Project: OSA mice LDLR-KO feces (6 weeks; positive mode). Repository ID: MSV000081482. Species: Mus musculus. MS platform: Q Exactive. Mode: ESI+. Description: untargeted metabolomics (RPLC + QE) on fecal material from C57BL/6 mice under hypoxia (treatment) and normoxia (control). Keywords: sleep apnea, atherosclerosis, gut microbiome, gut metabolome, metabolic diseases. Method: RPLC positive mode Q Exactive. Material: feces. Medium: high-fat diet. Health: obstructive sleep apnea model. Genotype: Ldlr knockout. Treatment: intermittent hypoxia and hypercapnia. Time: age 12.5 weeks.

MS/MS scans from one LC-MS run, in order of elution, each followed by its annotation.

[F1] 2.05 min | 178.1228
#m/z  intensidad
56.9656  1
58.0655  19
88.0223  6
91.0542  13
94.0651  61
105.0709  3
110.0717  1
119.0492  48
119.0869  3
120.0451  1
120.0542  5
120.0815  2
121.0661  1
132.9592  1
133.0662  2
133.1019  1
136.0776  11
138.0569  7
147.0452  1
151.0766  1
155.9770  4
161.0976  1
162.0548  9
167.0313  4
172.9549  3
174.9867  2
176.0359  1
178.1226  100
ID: Fragments: 119.0492 C8H7O+, 94.0651 C6H8N+. Likely formula C11H15NO ([M+H]+, ion C11H16NO+). (p = 0.95).
Candidates for C11H15NO [M+H]+, with the chance of each: N-(4-propan-2-ylphenyl)acetamide, CC(=O)Nc1ccc(C(C)C)cc1 (0.10) | 3-methyl-N-phenylbutanamide, CC(C)CC(=O)Nc1ccccc1 (0.07) | 4-methyl-N-propan-2-ylbenzamide, Cc1ccc(C(=O)NC(C)C)cc1 (0.04) | not listed (0.79)

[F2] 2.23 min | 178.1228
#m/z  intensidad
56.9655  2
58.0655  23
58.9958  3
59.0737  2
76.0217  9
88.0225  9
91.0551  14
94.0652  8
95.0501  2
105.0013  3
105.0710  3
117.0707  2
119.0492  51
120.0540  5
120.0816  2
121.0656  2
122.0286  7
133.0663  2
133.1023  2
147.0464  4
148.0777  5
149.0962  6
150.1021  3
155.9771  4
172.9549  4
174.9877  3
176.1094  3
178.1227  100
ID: Assigned ions: 119.0492 C8H7O+, 91.0551 C7H7+, 58.0655 C3H8N+. Likely formula C11H15NO ([M+H]+, ion C11H16NO+). (p = 0.91)

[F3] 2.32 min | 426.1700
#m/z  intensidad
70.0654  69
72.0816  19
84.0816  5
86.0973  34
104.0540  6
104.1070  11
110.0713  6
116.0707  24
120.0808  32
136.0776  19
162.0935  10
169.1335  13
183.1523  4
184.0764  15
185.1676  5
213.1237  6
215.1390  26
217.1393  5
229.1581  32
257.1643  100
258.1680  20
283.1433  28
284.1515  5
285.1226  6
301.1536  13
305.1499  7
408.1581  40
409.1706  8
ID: Assigned ions: 408.1581 C20H19FN7O2+, 70.0654 C4H8N+. Ion C20H21FN7O3+; neutral C20H20FN7O3, RDBE 14; structure open.

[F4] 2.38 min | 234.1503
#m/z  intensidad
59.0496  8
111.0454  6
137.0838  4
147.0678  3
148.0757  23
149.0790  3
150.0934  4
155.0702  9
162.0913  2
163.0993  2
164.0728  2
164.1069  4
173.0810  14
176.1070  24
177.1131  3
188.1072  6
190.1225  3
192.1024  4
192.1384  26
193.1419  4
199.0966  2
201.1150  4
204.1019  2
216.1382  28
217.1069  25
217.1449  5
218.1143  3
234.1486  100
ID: Fragments: 216.1382 C14H18NO+, 192.1384 C12H18NO+, 176.1070 C11H14NO+, 148.0757 C9H10NO+. The ion is C14H20NO2+. (p = 0.99)

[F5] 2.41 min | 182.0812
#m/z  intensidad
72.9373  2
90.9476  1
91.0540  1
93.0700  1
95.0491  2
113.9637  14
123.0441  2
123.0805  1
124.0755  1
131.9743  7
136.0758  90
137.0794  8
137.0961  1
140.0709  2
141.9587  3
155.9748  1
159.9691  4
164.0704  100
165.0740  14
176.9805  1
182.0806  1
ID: Fragments: 164.0704 C9H10NO2+, 136.0758 C8H10NO+. Likely formula C9H11NO3 ([M+H]+, ion C9H12NO3+). (p = 0.90)
